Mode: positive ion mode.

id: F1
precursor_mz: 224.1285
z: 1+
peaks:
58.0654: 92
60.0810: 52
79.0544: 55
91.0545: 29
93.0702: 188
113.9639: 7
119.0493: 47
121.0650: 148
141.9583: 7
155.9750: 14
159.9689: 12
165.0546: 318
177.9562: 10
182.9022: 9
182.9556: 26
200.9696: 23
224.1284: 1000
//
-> The ion is C12H18NO3+. (p = 1.00). Retention 42 s.
Peaks: m/z 58.0654 C3H8N+ | m/z 60.0810 C3H10N+ | m/z 79.0544 C6H7+ | m/z 91.0545 C7H7+ | m/z 93.0702 C7H9+ | m/z 119.0493 C8H7O+ | m/z 121.0650 C8H9O+ | m/z 165.0546 C9H9O3+ (loss of C3H9N) | m/z 224.1284 C12H18NO3+ (precursor)
Chance of each structure for C12H18NO3 [M]+: tyrosine betaine, C[N+](C)(C)C(Cc1ccc(O)cc1)C(=O)O, p=0.10 | C[N+](C)(C)CC(OC(=O)O)c1ccccc1 (in silico), p=0.05 | not listed, p=0.85

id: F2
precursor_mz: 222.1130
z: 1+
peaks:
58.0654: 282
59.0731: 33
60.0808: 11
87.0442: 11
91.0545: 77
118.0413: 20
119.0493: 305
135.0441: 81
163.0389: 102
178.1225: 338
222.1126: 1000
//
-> The ion is C12H16NO3+. (p = 1.00). Retention 74 s.
Peaks: m/z 58.0654 C3H8N+ | m/z 91.0545 C7H7+ | m/z 119.0493 C8H7O+ | m/z 135.0441 C8H7O2+ (loss of C4H9NO) | m/z 163.0389 C9H7O3+ (loss of C3H9N) | m/z 178.1225 C11H16NO+ (loss of CO2) | m/z 222.1126 C12H16NO3+ (precursor)
Chance of each structure for C12H16NO3 [M]+: C[N+](C)(C)CC(=O)c1ccc(C(=O)O)cc1 (in silico), p=0.09 | C[N+](C)(C)C(C(=O)O)C(=O)c1ccccc1 (in silico), p=0.07 | not listed, p=0.84

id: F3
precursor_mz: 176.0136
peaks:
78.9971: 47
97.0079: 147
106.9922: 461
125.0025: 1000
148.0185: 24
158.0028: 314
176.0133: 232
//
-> No confident match or formula. Retention 40 s.

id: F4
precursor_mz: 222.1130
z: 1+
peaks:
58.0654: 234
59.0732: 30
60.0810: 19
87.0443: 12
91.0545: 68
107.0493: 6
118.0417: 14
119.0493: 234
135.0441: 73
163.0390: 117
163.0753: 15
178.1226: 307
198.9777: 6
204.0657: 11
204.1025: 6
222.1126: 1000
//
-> The ion is C12H16NO3+. (p = 1.00). Retention 67 s.
Peaks: m/z 58.0654 C3H8N+ | m/z 60.0810 C3H10N+ | m/z 87.0443 C4H7O2+ | m/z 91.0545 C7H7+ | m/z 119.0493 C8H7O+ | m/z 135.0441 C8H7O2+ (loss of C4H9NO) | m/z 163.0390 C9H7O3+ (loss of C3H9N) | m/z 163.0753 C10H11O2+ (loss of C2H5NO) | m/z 178.1226 C11H16NO+ (loss of CO2) | m/z 222.1126 C12H16NO3+ (precursor)
Chance of each structure for C12H16NO3 [M]+: C[N+](C)(C)CC(=O)c1ccc(C(=O)O)cc1 (in silico), p=0.09 | C[N+](C)(C)C(C(=O)O)C(=O)c1ccccc1 (in silico), p=0.07 | not listed, p=0.84

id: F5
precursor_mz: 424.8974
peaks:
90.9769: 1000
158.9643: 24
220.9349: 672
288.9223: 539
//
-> No annotation. Retention 46 s.

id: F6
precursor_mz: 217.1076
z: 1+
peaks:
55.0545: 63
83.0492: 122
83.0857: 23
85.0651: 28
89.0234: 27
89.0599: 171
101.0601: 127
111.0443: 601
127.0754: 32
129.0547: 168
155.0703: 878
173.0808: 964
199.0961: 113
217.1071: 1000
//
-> The ion is C10H17O5+. (p = 0.95). Retention 71 s.
Peaks: m/z 55.0545 C4H7+ | m/z 83.0492 C5H7O+ | m/z 89.0599 C4H9O2+ | m/z 101.0601 C5H9O2+ | m/z 111.0443 C6H7O2+ | m/z 129.0547 C6H9O3+ (loss of C4H8O2) | m/z 155.0703 C8H11O3+ (loss of C2H6O2) | m/z 173.0808 C8H13O4+ (loss of C2H4O) | m/z 199.0961 C10H15O4+ (loss of H2O) | m/z 217.1071 C10H17O5+ (precursor)

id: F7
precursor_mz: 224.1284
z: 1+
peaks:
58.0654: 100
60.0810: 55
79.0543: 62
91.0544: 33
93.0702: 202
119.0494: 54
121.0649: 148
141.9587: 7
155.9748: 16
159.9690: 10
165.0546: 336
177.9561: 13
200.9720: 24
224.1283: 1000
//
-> The ion is C12H18NO3+. (p = 1.00). Retention 60 s.
Peaks: m/z 58.0654 C3H8N+ | m/z 60.0810 C3H10N+ | m/z 79.0543 C6H7+ | m/z 91.0544 C7H7+ | m/z 93.0702 C7H9+ | m/z 119.0494 C8H7O+ | m/z 121.0649 C8H9O+ | m/z 165.0546 C9H9O3+ (loss of C3H9N) | m/z 224.1283 C12H18NO3+ (precursor)
Chance of each structure for C12H18NO3 [M]+: tyrosine betaine, C[N+](C)(C)C(Cc1ccc(O)cc1)C(=O)O, p=0.10 | C[N+](C)(C)CC(OC(=O)O)c1ccccc1 (in silico), p=0.05 | not listed, p=0.85

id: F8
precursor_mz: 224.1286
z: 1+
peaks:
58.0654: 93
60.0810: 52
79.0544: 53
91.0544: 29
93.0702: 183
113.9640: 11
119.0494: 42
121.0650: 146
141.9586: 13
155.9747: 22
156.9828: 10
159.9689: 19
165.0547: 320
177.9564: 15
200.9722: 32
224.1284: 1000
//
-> The ion is C12H18NO3+. (p = 1.00). Retention 78 s.
Peaks: m/z 58.0654 C3H8N+ | m/z 60.0810 C3H10N+ | m/z 79.0544 C6H7+ | m/z 91.0544 C7H7+ | m/z 93.0702 C7H9+ | m/z 119.0494 C8H7O+ | m/z 121.0650 C8H9O+ | m/z 165.0547 C9H9O3+ (loss of C3H9N) | m/z 224.1284 C12H18NO3+ (precursor)

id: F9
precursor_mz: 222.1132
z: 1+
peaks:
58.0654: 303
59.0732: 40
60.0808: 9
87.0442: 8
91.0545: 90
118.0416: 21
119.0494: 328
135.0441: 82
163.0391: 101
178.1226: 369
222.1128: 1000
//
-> The ion is C12H16NO3+. (p = 1.00). Retention 53 s.
Peaks: m/z 58.0654 C3H8N+ | m/z 91.0545 C7H7+ | m/z 119.0494 C8H7O+ | m/z 135.0441 C8H7O2+ (loss of C4H9NO) | m/z 163.0391 C9H7O3+ (loss of C3H9N) | m/z 178.1226 C11H16NO+ (loss of CO2) | m/z 222.1128 C12H16NO3+ (precursor)
Chance of each structure for C12H16NO3 [M]+: C[N+](C)(C)CC(=O)c1ccc(C(=O)O)cc1 (in silico), p=0.09 | C[N+](C)(C)C(C(=O)O)C(=O)c1ccccc1 (in silico), p=0.07 | not listed, p=0.84

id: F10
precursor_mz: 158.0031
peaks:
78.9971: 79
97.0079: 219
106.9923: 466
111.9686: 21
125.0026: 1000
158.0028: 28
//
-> No confident match or formula. Retention 38 s.

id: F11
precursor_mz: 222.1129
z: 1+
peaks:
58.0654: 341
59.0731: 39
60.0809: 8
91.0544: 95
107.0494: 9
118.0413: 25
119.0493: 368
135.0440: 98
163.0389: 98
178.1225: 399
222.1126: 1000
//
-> The ion is C12H16NO3+. (p = 1.00). Retention 61 s.
Peaks: m/z 58.0654 C3H8N+ | m/z 91.0544 C7H7+ | m/z 119.0493 C8H7O+ | m/z 135.0440 C8H7O2+ (loss of C4H9NO) | m/z 163.0389 C9H7O3+ (loss of C3H9N) | m/z 178.1225 C11H16NO+ (loss of CO2) | m/z 222.1126 C12H16NO3+ (precursor)
Chance of each structure for C12H16NO3 [M]+: C[N+](C)(C)CC(=O)c1ccc(C(=O)O)cc1 (in silico), p=0.09 | C[N+](C)(C)C(C(=O)O)C(=O)c1ccccc1 (in silico), p=0.07 | not listed, p=0.84

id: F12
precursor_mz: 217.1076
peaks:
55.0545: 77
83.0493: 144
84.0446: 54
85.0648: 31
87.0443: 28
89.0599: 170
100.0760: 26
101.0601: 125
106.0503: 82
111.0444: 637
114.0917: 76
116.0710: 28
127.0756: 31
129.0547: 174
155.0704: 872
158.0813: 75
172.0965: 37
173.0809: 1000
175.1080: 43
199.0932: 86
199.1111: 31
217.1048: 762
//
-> No confident match or formula. Retention 65 s.

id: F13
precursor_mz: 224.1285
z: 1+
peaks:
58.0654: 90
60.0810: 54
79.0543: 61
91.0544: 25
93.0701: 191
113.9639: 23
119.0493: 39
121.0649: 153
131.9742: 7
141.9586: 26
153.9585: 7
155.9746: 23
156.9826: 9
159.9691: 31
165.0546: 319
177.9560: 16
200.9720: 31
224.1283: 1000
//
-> The ion is C12H18NO3+. (p = 1.00). Retention 72 s.
Peaks: m/z 58.0654 C3H8N+ | m/z 60.0810 C3H10N+ | m/z 79.0543 C6H7+ | m/z 91.0544 C7H7+ | m/z 93.0701 C7H9+ | m/z 119.0493 C8H7O+ | m/z 121.0649 C8H9O+ | m/z 165.0546 C9H9O3+ (loss of C3H9N) | m/z 224.1283 C12H18NO3+ (precursor)

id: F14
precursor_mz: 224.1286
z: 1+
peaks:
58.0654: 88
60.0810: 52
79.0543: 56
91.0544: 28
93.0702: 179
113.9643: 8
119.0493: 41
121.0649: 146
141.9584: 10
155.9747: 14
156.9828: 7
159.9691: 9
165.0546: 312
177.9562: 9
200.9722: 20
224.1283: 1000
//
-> The ion is C12H18NO3+. (p = 1.00). Retention 48 s.
Peaks: m/z 58.0654 C3H8N+ | m/z 60.0810 C3H10N+ | m/z 79.0543 C6H7+ | m/z 91.0544 C7H7+ | m/z 93.0702 C7H9+ | m/z 119.0493 C8H7O+ | m/z 121.0649 C8H9O+ | m/z 165.0546 C9H9O3+ (loss of C3H9N) | m/z 224.1283 C12H18NO3+ (precursor)
Chance of each structure for C12H18NO3 [M]+: tyrosine betaine, C[N+](C)(C)C(Cc1ccc(O)cc1)C(=O)O, p=0.10 | C[N+](C)(C)CC(OC(=O)O)c1ccccc1 (in silico), p=0.05 | not listed, p=0.85

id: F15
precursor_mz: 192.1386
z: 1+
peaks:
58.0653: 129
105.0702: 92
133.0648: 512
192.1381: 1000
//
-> The ion is C12H18NO+. (p = 0.91). Retention 49 s.
Peaks: m/z 58.0653 C3H8N+ | m/z 105.0702 C8H9+ (loss of C4H9NO) | m/z 133.0648 C9H9O+ (loss of C3H9N) | m/z 192.1381 C12H18NO+ (precursor)
Chance of each structure for C12H18NO [M]+: (4-acetylphenyl)methyl-trimethylazanium, CC(=O)c1ccc(C[N+](C)(C)C)cc1, p=0.30 | not listed, p=0.70

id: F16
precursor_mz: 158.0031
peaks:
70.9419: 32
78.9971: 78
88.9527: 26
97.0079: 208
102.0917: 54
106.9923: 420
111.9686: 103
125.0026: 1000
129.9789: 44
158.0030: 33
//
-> Not annotated. Retention 44 s.

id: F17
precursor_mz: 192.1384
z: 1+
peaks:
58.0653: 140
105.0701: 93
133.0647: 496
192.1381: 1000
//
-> The ion is C12H18NO+. (p = 0.91). Retention 36 s.
Peaks: m/z 58.0653 C3H8N+ | m/z 105.0701 C8H9+ (loss of C4H9NO) | m/z 133.0647 C9H9O+ (loss of C3H9N) | m/z 192.1381 C12H18NO+ (precursor)
Chance of each structure for C12H18NO [M]+: (4-acetylphenyl)methyl-trimethylazanium, CC(=O)c1ccc(C[N+](C)(C)C)cc1, p=0.30 | not listed, p=0.70

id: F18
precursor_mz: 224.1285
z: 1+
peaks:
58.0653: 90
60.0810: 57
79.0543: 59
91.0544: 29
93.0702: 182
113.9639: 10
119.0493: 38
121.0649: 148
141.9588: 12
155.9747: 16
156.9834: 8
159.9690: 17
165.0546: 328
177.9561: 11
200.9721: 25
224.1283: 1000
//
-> The ion is C12H18NO3+. (p = 1.00). Retention 35 s.
Peaks: m/z 58.0653 C3H8N+ | m/z 60.0810 C3H10N+ | m/z 79.0543 C6H7+ | m/z 91.0544 C7H7+ | m/z 93.0702 C7H9+ | m/z 119.0493 C8H7O+ | m/z 121.0649 C8H9O+ | m/z 165.0546 C9H9O3+ (loss of C3H9N) | m/z 224.1283 C12H18NO3+ (precursor)
Chance of each structure for C12H18NO3 [M]+: tyrosine betaine, C[N+](C)(C)C(Cc1ccc(O)cc1)C(=O)O, p=0.10 | C[N+](C)(C)CC(OC(=O)O)c1ccccc1 (in silico), p=0.05 | not listed, p=0.85

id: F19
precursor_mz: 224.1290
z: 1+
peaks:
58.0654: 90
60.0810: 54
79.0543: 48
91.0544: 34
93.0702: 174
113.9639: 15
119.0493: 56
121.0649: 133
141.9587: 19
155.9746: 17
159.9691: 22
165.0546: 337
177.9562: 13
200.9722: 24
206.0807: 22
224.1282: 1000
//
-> The ion is C12H18NO3+. (p = 1.00). Retention 66 s.
Peaks: m/z 58.0654 C3H8N+ | m/z 60.0810 C3H10N+ | m/z 79.0543 C6H7+ | m/z 91.0544 C7H7+ | m/z 93.0702 C7H9+ | m/z 119.0493 C8H7O+ | m/z 121.0649 C8H9O+ | m/z 165.0546 C9H9O3+ (loss of C3H9N) | m/z 224.1282 C12H18NO3+ (precursor)

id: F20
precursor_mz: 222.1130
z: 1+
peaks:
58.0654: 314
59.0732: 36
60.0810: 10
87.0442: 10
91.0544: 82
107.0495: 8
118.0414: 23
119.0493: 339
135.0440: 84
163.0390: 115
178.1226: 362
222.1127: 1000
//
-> The ion is C12H16NO3+. (p = 1.00). Retention 34 s.
Peaks: m/z 58.0654 C3H8N+ | m/z 91.0544 C7H7+ | m/z 119.0493 C8H7O+ | m/z 135.0440 C8H7O2+ (loss of C4H9NO) | m/z 163.0390 C9H7O3+ (loss of C3H9N) | m/z 178.1226 C11H16NO+ (loss of CO2) | m/z 222.1127 C12H16NO3+ (precursor)
Chance of each structure for C12H16NO3 [M]+: C[N+](C)(C)CC(=O)c1ccc(C(=O)O)cc1 (in silico), p=0.09 | C[N+](C)(C)C(C(=O)O)C(=O)c1ccccc1 (in silico), p=0.07 | not listed, p=0.84

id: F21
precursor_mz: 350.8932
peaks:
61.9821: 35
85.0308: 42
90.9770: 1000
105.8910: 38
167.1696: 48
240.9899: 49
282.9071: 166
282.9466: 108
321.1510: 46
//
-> No confident match or formula. Retention 45 s.

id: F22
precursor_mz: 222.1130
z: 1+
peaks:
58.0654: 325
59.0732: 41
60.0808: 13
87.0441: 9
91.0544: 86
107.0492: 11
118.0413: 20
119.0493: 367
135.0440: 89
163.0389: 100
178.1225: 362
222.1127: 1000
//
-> The ion is C12H16NO3+. (p = 1.00). Retention 47 s.
Peaks: m/z 58.0654 C3H8N+ | m/z 91.0544 C7H7+ | m/z 119.0493 C8H7O+ | m/z 135.0440 C8H7O2+ (loss of C4H9NO) | m/z 163.0389 C9H7O3+ (loss of C3H9N) | m/z 178.1225 C11H16NO+ (loss of CO2) | m/z 222.1127 C12H16NO3+ (precursor)
Chance of each structure for C12H16NO3 [M]+: C[N+](C)(C)CC(=O)c1ccc(C(=O)O)cc1 (in silico), p=0.09 | C[N+](C)(C)C(C(=O)O)C(=O)c1ccccc1 (in silico), p=0.07 | not listed, p=0.84

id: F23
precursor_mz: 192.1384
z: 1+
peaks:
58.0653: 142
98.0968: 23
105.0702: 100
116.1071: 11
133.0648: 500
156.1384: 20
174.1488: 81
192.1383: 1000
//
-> The ion is C12H18NO+. (p = 0.91). Retention 73 s.
Peaks: m/z 58.0653 C3H8N+ | m/z 98.0968 C6H12N+ (loss of C6H6O) | m/z 105.0702 C8H9+ (loss of C4H9NO) | m/z 133.0648 C9H9O+ (loss of C3H9N) | m/z 192.1383 C12H18NO+ (precursor)
Chance of each structure for C12H18NO [M]+: (4-acetylphenyl)methyl-trimethylazanium, CC(=O)c1ccc(C[N+](C)(C)C)cc1, p=0.30 | not listed, p=0.70

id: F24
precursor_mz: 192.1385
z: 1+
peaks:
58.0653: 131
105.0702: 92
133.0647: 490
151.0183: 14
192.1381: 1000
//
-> The ion is C12H18NO+. (p = 0.91). Retention 54 s.
Peaks: m/z 58.0653 C3H8N+ | m/z 105.0702 C8H9+ (loss of C4H9NO) | m/z 133.0647 C9H9O+ (loss of C3H9N) | m/z 192.1381 C12H18NO+ (precursor)
Chance of each structure for C12H18NO [M]+: (4-acetylphenyl)methyl-trimethylazanium, CC(=O)c1ccc(C[N+](C)(C)C)cc1, p=0.30 | not listed, p=0.70

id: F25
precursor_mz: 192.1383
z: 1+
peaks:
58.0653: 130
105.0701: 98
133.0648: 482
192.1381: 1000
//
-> The ion is C12H18NO+. (p = 0.91). Retention 60 s.
Peaks: m/z 58.0653 C3H8N+ | m/z 105.0701 C8H9+ (loss of C4H9NO) | m/z 133.0648 C9H9O+ (loss of C3H9N) | m/z 192.1381 C12H18NO+ (precursor)
Chance of each structure for C12H18NO [M]+: (4-acetylphenyl)methyl-trimethylazanium, CC(=O)c1ccc(C[N+](C)(C)C)cc1, p=0.30 | not listed, p=0.70

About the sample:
Source given for the study: Cyanobacteria
Mass spectrometer: Q Exactive
Preparation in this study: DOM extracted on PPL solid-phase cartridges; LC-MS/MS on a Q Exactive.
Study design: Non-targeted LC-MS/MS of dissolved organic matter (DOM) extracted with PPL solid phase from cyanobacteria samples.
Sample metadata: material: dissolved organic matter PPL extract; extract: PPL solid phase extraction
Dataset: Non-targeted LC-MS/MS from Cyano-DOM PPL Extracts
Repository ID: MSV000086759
